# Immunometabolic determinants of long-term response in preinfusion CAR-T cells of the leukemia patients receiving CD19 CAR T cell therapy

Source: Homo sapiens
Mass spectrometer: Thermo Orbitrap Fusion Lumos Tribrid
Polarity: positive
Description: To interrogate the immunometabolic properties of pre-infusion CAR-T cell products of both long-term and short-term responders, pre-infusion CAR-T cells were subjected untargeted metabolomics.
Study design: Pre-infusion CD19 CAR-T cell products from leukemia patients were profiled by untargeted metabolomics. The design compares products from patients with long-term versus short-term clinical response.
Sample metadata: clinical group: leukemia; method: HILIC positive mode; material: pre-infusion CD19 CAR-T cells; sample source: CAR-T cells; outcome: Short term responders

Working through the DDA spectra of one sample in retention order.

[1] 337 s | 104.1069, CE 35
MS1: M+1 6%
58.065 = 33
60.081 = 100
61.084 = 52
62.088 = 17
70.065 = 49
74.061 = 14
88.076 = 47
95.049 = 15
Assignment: The ion is C5H14NO+.
Fragment ions: 88.076 C4H10NO+ (loss of CH4); 74.061 C3H8NO+ (loss of C2H6); 70.065 C4H8N+ (loss of CH6O); 60.081 C3H10N+ (loss of C2H4O); 58.065 C3H8N+ (loss of C2H6O)

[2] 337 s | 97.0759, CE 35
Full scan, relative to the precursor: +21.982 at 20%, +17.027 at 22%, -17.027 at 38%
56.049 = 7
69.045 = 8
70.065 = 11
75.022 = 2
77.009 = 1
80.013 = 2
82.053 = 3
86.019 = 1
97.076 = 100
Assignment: The ion is C5H9N2+.
Fragment ions: 97.076 C5H9N2+ (precursor); 70.065 C4H8N+ (loss of HCN); 69.045 C3H5N2+ (loss of C2H4); 56.049 C3H6N+ (loss of C2H3N)

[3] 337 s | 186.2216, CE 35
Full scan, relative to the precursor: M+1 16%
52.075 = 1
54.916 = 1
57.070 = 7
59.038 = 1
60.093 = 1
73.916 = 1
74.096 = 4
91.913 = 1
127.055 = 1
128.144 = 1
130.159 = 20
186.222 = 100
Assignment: The ion is C12H28N+. Class: Organonitrogen compounds.
Fragment ions: 186.222 C12H28N+ (precursor); 130.159 C8H20N+ (loss of C4H8); 128.144 C8H18N+ (loss of C4H10); 74.096 C4H12N+ (loss of C8H16); 57.070 C4H9+ (loss of C8H19N)
